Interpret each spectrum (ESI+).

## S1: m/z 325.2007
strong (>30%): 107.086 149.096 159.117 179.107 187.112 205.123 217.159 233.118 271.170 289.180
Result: Composition C18H29O5+; not identified further. Retention 3.7 min.
Peaks:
- 289.180 C18H25O3+
- 271.170 C18H23O2+
- 217.159 C15H21O+
- 205.123 C13H17O2+
- 179.107 C11H15O2+
- 159.117 C12H15+
- 149.096 C10H13O+
- 107.086 C8H11+

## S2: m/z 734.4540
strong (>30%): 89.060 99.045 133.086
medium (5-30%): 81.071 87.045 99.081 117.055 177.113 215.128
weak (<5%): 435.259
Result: C33H68NO16+; most likely C33H64O16 as [M+NH4]+. No structure assigned. Retention 4.1 min.
Peaks:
- 215.128 C11H19O4+
- 177.113 C8H17O4+
- 133.086 C6H13O3+
- 117.055 C5H9O3+
- 99.081 C6H11O+
- 99.045 C5H7O2+
- 89.060 C4H9O2+
- 87.045 C4H7O2+
- 81.071 C6H9+

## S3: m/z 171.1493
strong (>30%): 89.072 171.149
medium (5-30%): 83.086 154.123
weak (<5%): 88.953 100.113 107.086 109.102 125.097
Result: C9H19N2O+; most likely C9H18N2O as [M+H]+. No structure assigned. Retention 3.8 min.
Candidates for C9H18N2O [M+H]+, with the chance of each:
- 2-amino-N-cyclohexylpropanamide, CC(N)C(=O)NC1CCCCC1 0.09
- 3-amino-N-cyclohexylpropanamide, NCCC(=O)NC1CCCCC1 0.05
- 3-(cyclohexylamino)propanamide, NC(=O)CCNC1CCCCC1 0.04
- none of these 0.82
Peaks:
- 171.149 C9H19N2O+ (precursor)
- 154.123 C9H16NO+
- 109.102 C8H13+
- 107.086 C8H11+
- 100.113 C6H14N+
- 89.072 C3H9N2O+
- 83.086 C6H11+

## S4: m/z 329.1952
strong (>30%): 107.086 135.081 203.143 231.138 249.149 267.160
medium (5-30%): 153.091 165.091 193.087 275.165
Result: C17H29O6+; most likely C17H28O6 as [M+H]+. No structure assigned. Retention 3.7 min.
Peaks:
- 275.165 C17H23O3+
- 267.160 C15H23O4+
- 249.149 C15H21O3+
- 231.138 C15H19O2+
- 203.143 C14H19O+
- 165.091 C10H13O2+
- 153.091 C9H13O2+
- 135.081 C9H11O+
- 107.086 C8H11+

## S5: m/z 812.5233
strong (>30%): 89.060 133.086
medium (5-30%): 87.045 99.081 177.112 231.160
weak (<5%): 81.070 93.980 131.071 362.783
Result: C36H78NO18+; most likely C36H74O18 as [M+NH4]+. No structure assigned. Likely class: Organooxygen compounds. Retention 3.8 min.
Candidates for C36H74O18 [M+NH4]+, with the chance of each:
- CCC(COCCOCCOCCOCCOCCO)(COCCOCCOCCOCCOCCO)COCCOCCOCCOCCOCCO 0.30
- CCC(COCCOCCOCCOCCO)(COCCOCCOCCOCCO)COCCOCCOCCOCCOCCOCCOCCO (in silico) 0.05
- CCC(CO)(COCCOCCOCCOCCOCCOCCOCCO)COCCOCCOCCOCCOCCOCCOCCOCCO (in silico) 0.04
- none of these 0.61
Peaks:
- 231.160 C12H23O4+
- 177.112 C8H17O4+
- 133.086 C6H13O3+
- 131.071 C6H11O3+
- 99.081 C6H11O+
- 89.060 C4H9O2+
- 87.045 C4H7O2+

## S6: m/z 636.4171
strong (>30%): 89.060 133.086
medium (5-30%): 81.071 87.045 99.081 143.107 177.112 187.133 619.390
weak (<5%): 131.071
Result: C28H62NO14+; most likely C28H58O14 as [M+NH4]+. No structure assigned. Retention 3.6 min.
Peaks:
- 619.390 C28H59O14+
- 187.133 C10H19O3+
- 177.112 C8H17O4+
- 143.107 C8H15O2+
- 133.086 C6H13O3+
- 131.071 C6H11O3+
- 99.081 C6H11O+
- 89.060 C4H9O2+
- 87.045 C4H7O2+
- 81.071 C6H9+

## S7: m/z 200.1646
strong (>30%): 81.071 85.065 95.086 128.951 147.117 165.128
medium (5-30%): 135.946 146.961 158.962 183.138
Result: Composition C11H22NO2+; not identified further. Retention 4.1 min.
Peaks:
- 183.138 C11H19O2+
- 165.128 C11H17O+
- 147.117 C11H15+
- 95.086 C7H11+
- 85.065 C5H9O+
- 81.071 C6H9+

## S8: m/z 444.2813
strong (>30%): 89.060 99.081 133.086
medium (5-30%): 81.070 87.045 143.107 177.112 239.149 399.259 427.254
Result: C19H42NO10+; most likely C19H38O10 as [M+NH4]+. No structure assigned. Retention 3.7 min.
Peaks:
- 427.254 C19H39O10+
- 399.259 C18H39O9+
- 239.149 C10H23O6+
- 177.112 C8H17O4+
- 143.107 C8H15O2+
- 133.086 C6H13O3+
- 99.081 C6H11O+
- 89.060 C4H9O2+
- 87.045 C4H7O2+
- 81.070 C6H9+

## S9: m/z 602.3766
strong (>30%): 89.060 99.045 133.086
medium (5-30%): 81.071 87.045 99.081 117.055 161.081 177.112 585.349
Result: C27H56NO13+; most likely C27H52O13 as [M+NH4]+. No structure assigned. Retention 4.0 min.
Peaks:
- 585.349 C27H53O13+
- 177.112 C8H17O4+
- 161.081 C7H13O4+
- 133.086 C6H13O3+
- 117.055 C5H9O3+
- 99.081 C6H11O+
- 99.045 C5H7O2+
- 89.060 C4H9O2+
- 87.045 C4H7O2+
- 81.071 C6H9+

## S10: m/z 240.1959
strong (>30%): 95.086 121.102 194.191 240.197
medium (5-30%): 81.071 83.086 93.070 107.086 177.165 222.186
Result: Composition C14H26NO2+; not identified further. Retention 4.6 min.
Candidates, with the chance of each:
- 14-amino-14-oxotetradecanoic acid, NC(=O)CCCCCCCCCCCCC(=O)O as [M+H-H2O]+ (in silico) 0.11
- azacyclopentadecane-2,15-dione, O=C1CCCCCCCCCCCCC(=O)N1 as [M+H]+ 0.09
- 13-cyanotridecanoic acid, N#CCCCCCCCCCCCCC(=O)O as [M+H]+ 0.05
- none of these 0.75
Peaks:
- 240.197 C14H26NO2+ (precursor)
- 222.186 C14H24NO+
- 194.191 C13H24N+
- 177.165 C13H21+
- 121.102 C9H13+
- 107.086 C8H11+
- 95.086 C7H11+
- 93.070 C7H9+
- 83.086 C6H11+
- 81.071 C6H9+

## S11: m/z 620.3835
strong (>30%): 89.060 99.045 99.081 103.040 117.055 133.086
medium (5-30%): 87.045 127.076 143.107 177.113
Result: C27H58NO14+; most likely C27H54O14 as [M+NH4]+. No structure assigned. Retention 3.7 min.
Peaks:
- 177.113 C8H17O4+
- 143.107 C8H15O2+
- 133.086 C6H13O3+
- 127.076 C7H11O2+
- 117.055 C5H9O3+
- 103.040 C4H7O3+
- 99.081 C6H11O+
- 99.045 C5H7O2+
- 89.060 C4H9O2+
- 87.045 C4H7O2+

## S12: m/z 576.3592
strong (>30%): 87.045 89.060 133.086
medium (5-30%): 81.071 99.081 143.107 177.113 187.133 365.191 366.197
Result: C25H54NO13+; most likely C25H50O13 as [M+NH4]+. No structure assigned. Retention 3.9 min.
Peaks:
- 187.133 C10H19O3+
- 177.113 C8H17O4+
- 143.107 C8H15O2+
- 133.086 C6H13O3+
- 99.081 C6H11O+
- 89.060 C4H9O2+
- 87.045 C4H7O2+
- 81.071 C6H9+

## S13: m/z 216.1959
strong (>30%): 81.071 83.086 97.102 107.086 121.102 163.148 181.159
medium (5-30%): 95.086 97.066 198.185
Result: Composition C12H26NO2+; not identified further. Retention 4.2 min.
Peaks:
- 198.185 C12H24NO+
- 181.159 C12H21O+
- 163.148 C12H19+
- 121.102 C9H13+
- 107.086 C8H11+
- 97.102 C7H13+
- 97.066 C6H9O+
- 95.086 C7H11+
- 83.086 C6H11+
- 81.071 C6H9+

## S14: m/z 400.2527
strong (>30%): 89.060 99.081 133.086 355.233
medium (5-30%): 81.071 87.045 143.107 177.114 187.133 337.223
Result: C17H38NO9+; most likely C17H34O9 as [M+NH4]+. No structure assigned. Retention 3.6 min.
Peaks:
- 355.233 C16H35O8+
- 337.223 C16H33O7+
- 187.133 C10H19O3+
- 177.114 C8H17O4+
- 143.107 C8H15O2+
- 133.086 C6H13O3+
- 99.081 C6H11O+
- 89.060 C4H9O2+
- 87.045 C4H7O2+
- 81.071 C6H9+

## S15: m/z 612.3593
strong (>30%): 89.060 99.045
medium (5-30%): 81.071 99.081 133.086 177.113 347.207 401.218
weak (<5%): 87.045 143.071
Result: C28H54NO13+; most likely C28H50O13 as [M+NH4]+. No structure assigned. Likely class: Carboxylic acids and derivatives. Retention 4.7 min.
Peaks:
- 347.207 C17H31O7+
- 177.113 C8H17O4+
- 143.071 C7H11O3+
- 133.086 C6H13O3+
- 99.081 C6H11O+
- 99.045 C5H7O2+
- 89.060 C4H9O2+
- 81.071 C6H9+

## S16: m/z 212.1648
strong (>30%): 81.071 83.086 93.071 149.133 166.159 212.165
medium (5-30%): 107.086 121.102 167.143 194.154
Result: Composition C12H22NO2+; not identified further. Retention 4.1 min.
Peaks:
- 212.165 C12H22NO2+ (precursor)
- 194.154 C12H20NO+
- 167.143 C11H19O+
- 166.159 C11H20N+
- 149.133 C11H17+
- 121.102 C9H13+
- 107.086 C8H11+
- 93.071 C7H9+
- 83.086 C6H11+
- 81.071 C6H9+

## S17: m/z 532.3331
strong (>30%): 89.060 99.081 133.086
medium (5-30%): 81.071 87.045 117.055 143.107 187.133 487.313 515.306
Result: C23H50NO12+; most likely C23H46O12 as [M+NH4]+. No structure assigned. Retention 3.8 min.
Peaks:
- 515.306 C23H47O12+
- 487.313 C22H47O11+
- 187.133 C10H19O3+
- 143.107 C8H15O2+
- 133.086 C6H13O3+
- 117.055 C5H9O3+
- 99.081 C6H11O+
- 89.060 C4H9O2+
- 87.045 C4H7O2+
- 81.071 C6H9+

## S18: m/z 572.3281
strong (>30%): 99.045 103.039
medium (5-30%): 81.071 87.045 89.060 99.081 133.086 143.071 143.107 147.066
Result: C25H50NO13+; most likely C25H46O13 as [M+NH4]+. No structure assigned. Likely class: Carboxylic acids and derivatives. Retention 4.1 min.
Peaks:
- 147.066 C6H11O4+
- 143.107 C8H15O2+
- 143.071 C7H11O3+
- 133.086 C6H13O3+
- 103.039 C4H7O3+
- 99.081 C6H11O+
- 99.045 C5H7O2+
- 89.060 C4H9O2+
- 87.045 C4H7O2+
- 81.071 C6H9+

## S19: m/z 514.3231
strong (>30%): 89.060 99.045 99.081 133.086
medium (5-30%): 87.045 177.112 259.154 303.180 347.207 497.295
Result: C23H48NO11+; most likely C23H44O11 as [M+NH4]+. No structure assigned. Retention 4.0 min.
Peaks:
- 497.295 C23H45O11+
- 259.154 C13H23O5+
- 177.112 C8H17O4+
- 133.086 C6H13O3+
- 99.081 C6H11O+
- 99.045 C5H7O2+
- 89.060 C4H9O2+
- 87.045 C4H7O2+

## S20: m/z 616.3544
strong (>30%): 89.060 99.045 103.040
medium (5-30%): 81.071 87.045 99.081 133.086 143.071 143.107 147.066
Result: C27H54NO14+; most likely C27H50O14 as [M+NH4]+. No structure assigned. Likely class: Carboxylic acids and derivatives. Retention 4.1 min.
Peaks:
- 147.066 C6H11O4+
- 143.107 C8H15O2+
- 143.071 C7H11O3+
- 133.086 C6H13O3+
- 103.040 C4H7O3+
- 99.081 C6H11O+
- 99.045 C5H7O2+
- 89.060 C4H9O2+
- 87.045 C4H7O2+
- 81.071 C6H9+

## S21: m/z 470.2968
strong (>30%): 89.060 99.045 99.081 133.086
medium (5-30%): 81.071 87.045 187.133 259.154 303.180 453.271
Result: C21H44NO10+; most likely C21H40O10 as [M+NH4]+. No structure assigned. Retention 3.9 min.
Peaks:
- 453.271 C21H41O10+
- 187.133 C10H19O3+
- 133.086 C6H13O3+
- 99.081 C6H11O+
- 99.045 C5H7O2+
- 89.060 C4H9O2+
- 87.045 C4H7O2+
- 81.071 C6H9+

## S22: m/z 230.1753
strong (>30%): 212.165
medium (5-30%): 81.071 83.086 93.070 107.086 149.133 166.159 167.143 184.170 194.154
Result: C12H24NO3+; most likely C12H23NO3 as [M+H]+. No structure assigned. Likely class: Fatty Acyls. Retention 4.1 min.
Candidates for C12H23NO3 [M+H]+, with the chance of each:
- 12-amino-12-oxododecanoic acid, NC(=O)CCCCCCCCCCC(=O)O (in silico) 0.21
- none of these 0.79
Peaks:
- 212.165 C12H22NO2+
- 194.154 C12H20NO+
- 184.170 C11H22NO+
- 167.143 C11H19O+
- 166.159 C11H20N+
- 149.133 C11H17+
- 107.086 C8H11+
- 93.070 C7H9+
- 83.086 C6H11+
- 81.071 C6H9+

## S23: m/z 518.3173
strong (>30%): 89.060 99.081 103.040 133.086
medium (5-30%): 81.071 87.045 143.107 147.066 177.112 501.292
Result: C22H48NO12+; most likely C22H44O12 as [M+NH4]+. No structure assigned. Retention 3.5 min.
Peaks:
- 501.292 C22H45O12+
- 177.112 C8H17O4+
- 147.066 C6H11O4+
- 143.107 C8H15O2+
- 133.086 C6H13O3+
- 103.040 C4H7O3+
- 99.081 C6H11O+
- 89.060 C4H9O2+
- 87.045 C4H7O2+
- 81.071 C6H9+

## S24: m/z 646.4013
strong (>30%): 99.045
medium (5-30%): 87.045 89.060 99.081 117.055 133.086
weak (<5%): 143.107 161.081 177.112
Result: C29H60NO14+; most likely C29H56O14 as [M+NH4]+. No structure assigned. Likely class: Carboxylic acids and derivatives. Retention 4.1 min.
Candidates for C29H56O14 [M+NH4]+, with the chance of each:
- C#CCOCCOCCOCCOCCOCCOCCOCCOCCOCCOCCOCCOCCOCCO 0.21
- none of these 0.79
Peaks:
- 161.081 C7H13O4+
- 143.107 C8H15O2+
- 133.086 C6H13O3+
- 117.055 C5H9O3+
- 99.081 C6H11O+
- 99.045 C5H7O2+
- 89.060 C4H9O2+
- 87.045 C4H7O2+

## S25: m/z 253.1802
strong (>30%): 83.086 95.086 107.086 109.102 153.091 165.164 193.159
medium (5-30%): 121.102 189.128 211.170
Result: Composition C15H25O3+; not identified further. Retention 3.5 min.
Peaks:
- 211.170 C13H23O2+
- 193.159 C13H21O+
- 189.128 C13H17O+
- 165.164 C12H21+
- 153.091 C9H13O2+
- 121.102 C9H13+
- 109.102 C8H13+
- 107.086 C8H11+
- 95.086 C7H11+
- 83.086 C6H11+

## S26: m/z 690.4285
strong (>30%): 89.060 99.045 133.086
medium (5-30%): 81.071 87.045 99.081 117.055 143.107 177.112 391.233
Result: C31H64NO15+; most likely C31H60O15 as [M+NH4]+. No structure assigned. Likely class: Organooxygen compounds. Retention 4.1 min.
Candidates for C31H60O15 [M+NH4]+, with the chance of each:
- C#CCOCCOCCOCCOCCOCCOCCOCCOCCOCCOCCOCCOCCOCCOCCO 0.19
- C=CC(=O)OCCOCCOCCOCCOCCOCCOCCOCCOCCOCCOCCOCCOCCOCC 0.06
- none of these 0.75
Peaks:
- 177.112 C8H17O4+
- 143.107 C8H15O2+
- 133.086 C6H13O3+
- 117.055 C5H9O3+
- 99.081 C6H11O+
- 99.045 C5H7O2+
- 89.060 C4H9O2+
- 87.045 C4H7O2+
- 81.071 C6H9+

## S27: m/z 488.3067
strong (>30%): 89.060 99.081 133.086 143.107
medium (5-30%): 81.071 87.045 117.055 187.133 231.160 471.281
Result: C21H46NO11+; most likely C21H42O11 as [M+NH4]+. No structure assigned. Retention 3.7 min.
Peaks:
- 471.281 C21H43O11+
- 231.160 C12H23O4+
- 187.133 C10H19O3+
- 143.107 C8H15O2+
- 133.086 C6H13O3+
- 117.055 C5H9O3+
- 99.081 C6H11O+
- 89.060 C4H9O2+
- 87.045 C4H7O2+
- 81.071 C6H9+

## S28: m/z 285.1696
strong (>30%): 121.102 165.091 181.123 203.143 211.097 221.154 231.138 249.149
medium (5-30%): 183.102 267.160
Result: Composition C15H25O5+; not identified further. Retention 3.8 min.
Peaks:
- 267.160 C15H23O4+
- 249.149 C15H21O3+
- 231.138 C15H19O2+
- 221.154 C14H21O2+
- 211.097 C11H15O4+
- 203.143 C14H19O+
- 183.102 C10H15O3+
- 181.123 C11H17O2+
- 165.091 C10H13O2+
- 121.102 C9H13+

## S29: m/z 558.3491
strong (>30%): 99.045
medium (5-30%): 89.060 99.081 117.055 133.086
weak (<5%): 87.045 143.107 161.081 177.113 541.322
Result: C25H52NO12+; most likely C25H48O12 as [M+NH4]+. No structure assigned. Retention 4.1 min.
Peaks:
- 161.081 C7H13O4+
- 143.107 C8H15O2+
- 133.086 C6H13O3+
- 117.055 C5H9O3+
- 99.081 C6H11O+
- 99.045 C5H7O2+
- 89.060 C4H9O2+
- 87.045 C4H7O2+

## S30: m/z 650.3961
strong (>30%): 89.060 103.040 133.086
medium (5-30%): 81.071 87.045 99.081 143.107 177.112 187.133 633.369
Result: C28H60NO15+; most likely C28H56O15 as [M+NH4]+. No structure assigned. Retention 3.7 min.
Peaks:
- 633.369 C28H57O15+
- 187.133 C10H19O3+
- 177.112 C8H17O4+
- 143.107 C8H15O2+
- 133.086 C6H13O3+
- 103.040 C4H7O3+
- 99.081 C6H11O+
- 89.060 C4H9O2+
- 87.045 C4H7O2+
- 81.071 C6H9+

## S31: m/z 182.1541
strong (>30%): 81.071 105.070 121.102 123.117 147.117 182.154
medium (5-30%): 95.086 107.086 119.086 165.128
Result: Composition C11H20NO+; not identified further. Retention 4.4 min.
Peaks:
- 182.154 C11H20NO+ (precursor)
- 165.128 C11H17O+
- 147.117 C11H15+
- 123.117 C9H15+
- 121.102 C9H13+
- 119.086 C9H11+
- 107.086 C8H11+
- 105.070 C8H9+
- 95.086 C7H11+
- 81.071 C6H9+

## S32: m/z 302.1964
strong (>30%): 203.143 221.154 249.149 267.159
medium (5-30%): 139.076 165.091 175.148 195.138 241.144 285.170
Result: Composition C15H28NO5+; not identified further. Retention 3.9 min.
Peaks:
- 285.170 C15H25O5+
- 267.159 C15H23O4+
- 249.149 C15H21O3+
- 241.144 C13H21O4+
- 221.154 C14H21O2+
- 203.143 C14H19O+
- 195.138 C12H19O2+
- 175.148 C13H19+
- 165.091 C10H13O2+
- 139.076 C8H11O2+

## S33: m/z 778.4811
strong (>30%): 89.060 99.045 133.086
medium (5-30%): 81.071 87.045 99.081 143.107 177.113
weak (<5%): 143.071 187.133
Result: C35H72NO17+; most likely C35H68O17 as [M+NH4]+. No structure assigned. Retention 4.2 min.
Candidates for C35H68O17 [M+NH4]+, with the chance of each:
- C#CCOCCOCCOCCOCCOCCOCCOCCOCCOCCOCCOCCOCCOCCOCCOCCOCCO 0.16
- none of these 0.84
Peaks:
- 177.113 C8H17O4+
- 143.107 C8H15O2+
- 143.071 C7H11O3+
- 133.086 C6H13O3+
- 99.081 C6H11O+
- 99.045 C5H7O2+
- 89.060 C4H9O2+
- 87.045 C4H7O2+
- 81.071 C6H9+

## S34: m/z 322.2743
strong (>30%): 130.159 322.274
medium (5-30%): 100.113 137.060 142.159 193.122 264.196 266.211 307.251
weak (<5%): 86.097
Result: Composition C20H36NO2+; not identified further. Retention 4.0 min.
Peaks:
- 322.274 C20H36NO2+ (precursor)
- 307.251 C19H33NO2+•
- 264.196 C16H26NO2+
- 193.122 C12H17O2+
- 142.159 C9H20N+
- 137.060 C8H9O2+
- 130.159 C8H20N+
- 100.113 C6H14N+
- 86.097 C5H12N+

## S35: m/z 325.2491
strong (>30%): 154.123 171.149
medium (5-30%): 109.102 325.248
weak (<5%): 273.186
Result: C18H33N2O3+; most likely C18H32N2O3 as [M+H]+. No structure assigned. Retention 4.1 min.
Peaks:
- 325.248 C18H33N2O3+ (precursor)
- 171.149 C9H19N2O+
- 154.123 C9H16NO+
- 109.102 C8H13+

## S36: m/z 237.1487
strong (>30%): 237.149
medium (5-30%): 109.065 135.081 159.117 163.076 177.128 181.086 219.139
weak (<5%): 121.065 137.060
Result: Composition C14H21O3+; not identified further. Retention 4.0 min.
Peaks:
- 237.149 C14H21O3+ (precursor)
- 219.139 C14H19O2+
- 181.086 C10H13O3+
- 177.128 C12H17O+
- 163.076 C10H11O2+
- 159.117 C12H15+
- 137.060 C8H9O2+
- 135.081 C9H11O+
- 121.065 C8H9O+
- 109.065 C7H9O+

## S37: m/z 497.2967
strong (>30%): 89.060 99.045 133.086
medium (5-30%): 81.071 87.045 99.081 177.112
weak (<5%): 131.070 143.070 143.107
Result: Composition C23H45O11+; not identified further. Another ion of the same compound would help confirm this. Retention 4.0 min.
Peaks:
- 177.112 C8H17O4+
- 143.107 C8H15O2+
- 143.070 C7H11O3+
- 133.086 C6H13O3+
- 99.081 C6H11O+
- 99.045 C5H7O2+
- 89.060 C4H9O2+
- 87.045 C4H7O2+
- 81.071 C6H9+

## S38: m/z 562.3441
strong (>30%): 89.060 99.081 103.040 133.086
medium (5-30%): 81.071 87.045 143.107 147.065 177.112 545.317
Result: C24H52NO13+; most likely C24H48O13 as [M+NH4]+. No structure assigned. Retention 3.6 min.
Peaks:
- 545.317 C24H49O13+
- 177.112 C8H17O4+
- 147.065 C6H11O4+
- 143.107 C8H15O2+
- 133.086 C6H13O3+
- 103.040 C4H7O3+
- 99.081 C6H11O+
- 89.060 C4H9O2+
- 87.045 C4H7O2+
- 81.071 C6H9+

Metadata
Mass spectrometer: Q Exactive
Run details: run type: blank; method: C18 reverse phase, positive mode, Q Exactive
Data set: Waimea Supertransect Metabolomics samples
